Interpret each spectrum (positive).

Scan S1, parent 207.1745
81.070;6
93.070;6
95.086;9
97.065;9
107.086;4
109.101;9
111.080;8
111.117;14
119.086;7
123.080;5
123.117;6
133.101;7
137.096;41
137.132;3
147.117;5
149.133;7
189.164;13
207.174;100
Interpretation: Ion formula C14H23O+; adduct and structure open. Confidence 1.00. Observed at 10.2 min.

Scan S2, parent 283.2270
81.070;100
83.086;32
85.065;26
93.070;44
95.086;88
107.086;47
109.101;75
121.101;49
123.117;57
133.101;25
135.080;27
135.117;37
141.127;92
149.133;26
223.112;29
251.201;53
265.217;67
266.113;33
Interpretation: Ion formula C17H31O3+; adduct and structure open. Confidence 0.96. Observed at 10.2 min.

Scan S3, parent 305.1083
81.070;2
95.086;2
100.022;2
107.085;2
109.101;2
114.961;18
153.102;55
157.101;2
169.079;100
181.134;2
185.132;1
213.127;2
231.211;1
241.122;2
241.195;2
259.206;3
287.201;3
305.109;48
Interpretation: Peaks explained: 169.079 C8H13N2S+, 114.961 H4O3PS+. diazinon, CCOP(=S)(OCC)Oc1cc(C)nc(C(C)C)n1; C12H21N2O3PS, [M+H]+. No standard was run. Class: Carboxylic acids and derivatives. Confidence 0.91. Observed at 10.3 min.
Chance of each structure for C12H21N2O3PS [M+H]+: diazinon, CCOP(=S)(OCC)Oc1cc(C)nc(C(C)C)n1 91%; something else 9%

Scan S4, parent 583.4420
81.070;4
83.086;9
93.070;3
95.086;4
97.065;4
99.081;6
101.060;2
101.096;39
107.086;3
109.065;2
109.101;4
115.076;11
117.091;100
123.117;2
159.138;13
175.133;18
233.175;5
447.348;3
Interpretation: Peaks explained: 175.133 C9H19O3+, 159.138 C9H19O2+, 117.091 C6H13O2+, 115.076 C6H11O2+, 101.096 C6H13O+, 83.086 C6H11+. Ion formula C30H63O10+; adduct and structure open. Class: Organooxygen compounds. Confidence 0.96. Observed at 10.4 min.

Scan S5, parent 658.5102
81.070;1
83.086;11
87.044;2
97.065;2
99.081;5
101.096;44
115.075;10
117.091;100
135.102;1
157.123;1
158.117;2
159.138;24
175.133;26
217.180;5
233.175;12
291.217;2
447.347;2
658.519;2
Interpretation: C33H72NO11+; most likely C33H68O11 as [M+NH4]+. No structure assigned. Class: Organooxygen compounds. Confidence 0.91. Observed at 10.6 min.
Chance of each structure for C33H68O11 [M+NH4]+: CCCOC(C)COC(C)COC(C)COC(C)COC(C)COC(C)COC(C)COC(C)COC(C)COC(C)CO 16%; CC(O)COC(C)COC(C)COC(C)COC(C)COC(C)COC(C)COC(C)COC(C)COC(C)COC(C)C (in silico) 12%; something else 72%

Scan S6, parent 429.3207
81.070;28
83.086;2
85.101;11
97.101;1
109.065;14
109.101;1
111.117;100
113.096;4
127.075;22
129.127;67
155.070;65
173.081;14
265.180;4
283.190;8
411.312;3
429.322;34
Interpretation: Best ion formula, uncertain: C24H45O6+. This ion alone may not settle the call. Confidence 0.74. Observed at 10.7 min.

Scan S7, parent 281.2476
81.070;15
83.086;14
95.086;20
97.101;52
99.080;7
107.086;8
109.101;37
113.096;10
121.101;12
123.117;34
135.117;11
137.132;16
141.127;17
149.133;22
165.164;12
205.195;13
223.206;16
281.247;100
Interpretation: Fragments: 123.117 C9H15+, 109.101 C8H13+, 97.101 C7H13+. Ion formula C18H33O2+; adduct and structure open. Class: Fatty Acyls. Confidence 1.00. Observed at 10.8 min.

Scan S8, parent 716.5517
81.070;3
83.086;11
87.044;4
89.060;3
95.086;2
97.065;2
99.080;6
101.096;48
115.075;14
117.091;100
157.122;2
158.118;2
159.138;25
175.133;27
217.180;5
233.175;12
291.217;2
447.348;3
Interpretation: Fragments: 175.133 C9H19O3+, 117.091 C6H13O2+, 101.096 C6H13O+. C36H78NO12+; most likely C36H74O12 as [M+NH4]+. No structure assigned. Class: Organooxygen compounds. Confidence 0.95. Observed at 10.8 min.
Chance of each structure for C36H74O12 [M+NH4]+: CC(O)COC(C)COC(C)COC(C)COC(C)COC(C)COC(C)COC(C)COC(C)COC(C)COC(C)COC(C)C (in silico) 10%; something else 90%

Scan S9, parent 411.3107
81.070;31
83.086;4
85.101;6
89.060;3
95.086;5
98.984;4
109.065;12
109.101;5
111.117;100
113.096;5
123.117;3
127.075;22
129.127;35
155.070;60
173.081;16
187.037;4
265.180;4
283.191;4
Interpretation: Ion formula C24H43O5+; adduct and structure open. Confidence 0.91. Observed at 10.8 min.

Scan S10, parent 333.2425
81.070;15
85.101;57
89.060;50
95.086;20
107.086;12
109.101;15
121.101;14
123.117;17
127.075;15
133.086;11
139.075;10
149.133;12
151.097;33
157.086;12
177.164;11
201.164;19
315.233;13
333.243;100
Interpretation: Fragment formulas: 201.164 C15H21+, 95.086 C7H11+, 85.101 C6H13+. Ion formula C21H33O3+; adduct and structure open. Confidence 0.99. Observed at 10.8 min.

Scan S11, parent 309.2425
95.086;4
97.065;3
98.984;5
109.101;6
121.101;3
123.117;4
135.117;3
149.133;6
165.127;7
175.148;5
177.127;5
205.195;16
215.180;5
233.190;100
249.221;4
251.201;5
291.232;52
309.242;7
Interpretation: Peaks explained: 291.232 C19H31O2+, 233.190 C16H25O+. Ion formula C19H33O3+; adduct and structure open. Confidence 0.99. Observed at 10.9 min.

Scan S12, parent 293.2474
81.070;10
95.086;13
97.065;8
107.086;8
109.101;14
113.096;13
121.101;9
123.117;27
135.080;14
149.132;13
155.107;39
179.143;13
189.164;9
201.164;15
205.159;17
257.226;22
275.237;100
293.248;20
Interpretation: Main product ions: 275.237 C19H31O+, 257.226 C19H29+, 205.159 C14H21O+, 155.107 C9H15O2+, 123.117 C9H15+, 109.101 C8H13+. C19H33O2+; most likely C19H32O2 as [M+H]+. No structure assigned. Confidence 0.89. Observed at 11.0 min.

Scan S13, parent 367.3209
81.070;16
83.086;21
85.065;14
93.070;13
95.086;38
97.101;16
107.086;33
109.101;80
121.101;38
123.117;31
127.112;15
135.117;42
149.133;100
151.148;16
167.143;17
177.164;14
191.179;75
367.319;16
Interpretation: Peaks explained: 149.133 C11H17+, 109.101 C8H13+. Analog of FA 20:2; mass difference +58.0419, +C3H6O. Likely C23H42O3, observed as [M+H]+. The link is tentative. Observed at 11.0 min.

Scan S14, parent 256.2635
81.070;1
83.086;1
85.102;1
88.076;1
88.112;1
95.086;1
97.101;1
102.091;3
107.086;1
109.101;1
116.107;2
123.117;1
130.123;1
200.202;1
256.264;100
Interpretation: C16H34NO+; most likely C16H33NO as [M+H]+. No structure assigned. Class: Fatty Acyls. Confidence 0.91. Observed at 11.1 min.
Chance of each structure for C16H33NO [M+H]+: Palmitamide, CCCCCCCCCCCCCCCC(N)=O 14%; amylamine-C11:0, CCCCCCCCCCC(=O)NCCCCC 4%; N-methylpentadecanamide, CCCCCCCCCCCCCCC(=O)NC 4%; N,N-dimethyltetradecanamide, CCCCCCCCCCCCCC(=O)N(C)C 3%; something else 75%

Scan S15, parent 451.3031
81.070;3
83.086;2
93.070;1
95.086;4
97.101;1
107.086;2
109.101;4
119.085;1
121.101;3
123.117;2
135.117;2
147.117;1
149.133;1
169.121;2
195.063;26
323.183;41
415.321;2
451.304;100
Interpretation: C24H44NaO6+; most likely C24H44O6 as [M+Na]+. No structure assigned. Class: Fatty Acyls. Confidence 0.95. Observed at 11.1 min.

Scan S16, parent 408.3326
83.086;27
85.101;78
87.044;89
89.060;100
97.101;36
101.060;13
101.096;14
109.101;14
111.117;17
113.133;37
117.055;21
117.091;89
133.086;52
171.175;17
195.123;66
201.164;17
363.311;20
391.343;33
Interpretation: Peaks explained: 117.091 C6H13O2+, 87.044 C4H7O2+, 85.101 C6H13+. C21H46NO6+; most likely C21H42O6 as [M+NH4]+. No structure assigned. Confidence 0.94. Observed at 11.1 min.

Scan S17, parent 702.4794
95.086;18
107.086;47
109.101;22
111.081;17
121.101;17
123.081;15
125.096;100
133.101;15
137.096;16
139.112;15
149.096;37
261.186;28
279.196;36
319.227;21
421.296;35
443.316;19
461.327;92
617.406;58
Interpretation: C37H68NO11+; most likely C37H64O11 as [M+NH4]+. No structure assigned. Class: Fatty Acyls. Confidence 0.98. Observed at 11.2 min.
Chance of each structure for C37H64O11 [M+NH4]+: CCC1(C2OC(C3OC(O)(CO)C(C)CC3C)CC2C)CCC(C2(C)CCC3(CC(O)C(C)C(C(C)C(OC)C(C)C(=O)OC)O3)O2)O1 12%; CCC1(C2OC(C3OC(CO)(OC)C(C)CC3C)CC2C)CCC(C2(C)CCC3(CC(O)C(C)C(C(C)C(OC)C(C)C(=O)O)O3)O2)O1 4%; CCC1(C2CCC(CC)(C3OC(C4OC(O)(CO)C(C)CC4C)CC3C)O2)CCC2(CC(O)C(C)C(C(C)C(OC)C(C)C(=O)O)O2)O1 3%; something else 81%

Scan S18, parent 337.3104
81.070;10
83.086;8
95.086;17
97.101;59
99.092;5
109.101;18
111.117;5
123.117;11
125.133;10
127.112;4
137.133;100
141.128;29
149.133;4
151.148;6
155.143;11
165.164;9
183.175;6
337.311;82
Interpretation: Ion formula C22H41O2+; adduct and structure open. Confidence 0.95. Observed at 11.2 min.

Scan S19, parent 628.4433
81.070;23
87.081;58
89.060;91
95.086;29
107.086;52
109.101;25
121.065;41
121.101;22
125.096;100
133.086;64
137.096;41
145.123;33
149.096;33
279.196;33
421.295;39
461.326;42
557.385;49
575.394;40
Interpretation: C34H62NO9+; most likely C34H58O9 as [M+NH4]+. No structure assigned. Confidence 0.96. Observed at 11.2 min.
Chance of each structure for C34H58O9 [M+NH4]+: CCC(C(=O)C(C)C(O)C(C)C1OC(O)(CC(=O)O)C(C)CC1C)C1OC(C)(C23OC(CC)C(CC)(CC2C)O3)CC1C 18%; CCC(=O)C(C)C1OC2(CCC(C)(C3CCC(CC)(C4OC(C5OC(O)(CO)C(C)CC5C)CC4C)O3)O2)CC(O)C1C 5%; something else 77%

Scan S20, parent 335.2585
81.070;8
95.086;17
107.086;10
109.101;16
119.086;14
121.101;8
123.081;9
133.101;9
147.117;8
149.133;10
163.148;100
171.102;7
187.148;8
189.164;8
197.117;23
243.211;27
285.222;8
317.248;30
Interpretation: Fragment formulas: 317.248 C21H33O2+, 243.211 C18H27+, 197.117 C11H17O3+, 163.148 C12H19+. Level 3: related to the [M+H]+ ion of Grindelic acid, CC1=CCC2C(C)(C)CCCC2(C)C12CCC(C)(CC(=O)O)O2, with +CH2 (+14.0157 Da). Ion C21H35O3+, neutral C21H34O3. Likely change: one more CH2 (methylated form or homolog). The link is tentative. Observed at 11.4 min.

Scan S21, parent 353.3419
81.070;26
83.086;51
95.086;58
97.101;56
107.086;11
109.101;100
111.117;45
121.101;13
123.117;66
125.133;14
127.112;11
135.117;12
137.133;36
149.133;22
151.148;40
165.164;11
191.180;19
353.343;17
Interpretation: Assigned ions: 123.117 C9H15+, 111.117 C8H15+, 109.101 C8H13+, 97.101 C7H13+, 95.086 C7H11+, 83.086 C6H11+. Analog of FA 22:1; mass difference +14.0157, +CH2. Formula C23H44O2, [M+H]+. Most simply one more CH2 (methylated form or homolog), position undetermined. Treat the relationship as a lead only. Observed at 11.4 min.

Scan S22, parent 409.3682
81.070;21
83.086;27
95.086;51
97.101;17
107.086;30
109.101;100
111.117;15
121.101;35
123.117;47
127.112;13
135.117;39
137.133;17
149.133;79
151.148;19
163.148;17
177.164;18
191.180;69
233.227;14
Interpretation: Ion formula C26H49O3+; adduct and structure open. Confidence 0.99. Observed at 11.4 min.

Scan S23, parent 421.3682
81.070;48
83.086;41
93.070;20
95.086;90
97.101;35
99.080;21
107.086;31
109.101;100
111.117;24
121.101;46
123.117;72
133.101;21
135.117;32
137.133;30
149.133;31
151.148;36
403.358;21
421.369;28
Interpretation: Fragments: 123.117 C9H15+, 109.101 C8H13+, 95.086 C7H11+. Ion formula C27H49O3+; adduct and structure open. Confidence 0.99. Observed at 11.5 min.

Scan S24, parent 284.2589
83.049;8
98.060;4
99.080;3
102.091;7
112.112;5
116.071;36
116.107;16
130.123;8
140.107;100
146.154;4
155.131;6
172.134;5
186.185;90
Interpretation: C17H34NO2+; most likely C17H33NO2 as [M+H]+. No structure assigned. Confidence 0.78. Observed at 11.5 min.
Chance of each structure for C17H33NO2 [M+H]+: 2,2,6,6-tetramethyl-1-octoxypiperidin-4-one, CCCCCCCCON1C(C)(C)CC(=O)CC1(C)C 45%; 2,2,6,6-tetramethyl-1-octan-2-yloxypiperidin-4-one, CCCCCCC(C)ON1C(C)(C)CC(=O)CC1(C)C 3%; something else 52%

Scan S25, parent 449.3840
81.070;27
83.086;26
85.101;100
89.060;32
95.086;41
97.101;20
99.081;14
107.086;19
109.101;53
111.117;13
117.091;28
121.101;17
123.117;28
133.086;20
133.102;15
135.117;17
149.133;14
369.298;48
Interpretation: Fragments: 109.101 C8H13+, 85.101 C6H13+. C25H53O6+; most likely C25H52O6 as [M+H]+. No structure assigned. Confidence 0.90. Observed at 11.5 min.
Chance of each structure for C25H52O6 [M+H]+: CCCCCCCCCCOCC(C)OCC(C)OCC(C)OCC(C)OCC(C)O (in silico) 10%; CCCCCCCCCCOC(C)COC(C)COC(C)COC(C)COC(C)CO 9%; CC(C)CCCC(C)CCCC(C)CCOCCOCCOCCOCCOCCO 3%; something else 78%

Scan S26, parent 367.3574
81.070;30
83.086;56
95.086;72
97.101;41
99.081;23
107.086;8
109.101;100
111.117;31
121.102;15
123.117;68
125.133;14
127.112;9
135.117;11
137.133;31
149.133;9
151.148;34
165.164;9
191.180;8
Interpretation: C24H47O2+; most likely C24H46O2 as [M+H]+. No structure assigned. Confidence 0.86. Observed at 11.7 min.

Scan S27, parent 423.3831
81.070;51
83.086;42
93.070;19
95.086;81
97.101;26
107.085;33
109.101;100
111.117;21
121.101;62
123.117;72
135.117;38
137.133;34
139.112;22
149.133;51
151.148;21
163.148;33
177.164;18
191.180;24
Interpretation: Best ion formula, uncertain: C27H51O3+. Confidence 0.81. Observed at 11.8 min.

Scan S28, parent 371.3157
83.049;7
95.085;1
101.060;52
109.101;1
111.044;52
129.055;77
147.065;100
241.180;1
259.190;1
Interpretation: Main product ions: 147.065 C6H11O4+, 129.055 C6H9O3+, 111.044 C6H7O2+. [M+H]+, C22H42O4, C(C)C(CCCC)COC(=O)CCCCC(=O)OCC(CC)CCCC, Di(2-ethylhexyl) adipate [level 2]. Belongs to Lipids and lipid-like molecules > Fatty Acyls. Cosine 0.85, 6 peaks. Observed at 11.9 min.

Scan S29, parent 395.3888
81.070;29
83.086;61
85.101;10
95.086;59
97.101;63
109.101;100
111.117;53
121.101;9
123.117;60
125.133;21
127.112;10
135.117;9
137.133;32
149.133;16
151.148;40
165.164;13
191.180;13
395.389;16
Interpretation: Ion formula C26H51O2+; adduct and structure open. Confidence 0.99. Observed at 11.9 min.

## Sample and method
Source given for the study: environmental samples
Instrument: Q Exactive
Material: aerosol filter extract
Title: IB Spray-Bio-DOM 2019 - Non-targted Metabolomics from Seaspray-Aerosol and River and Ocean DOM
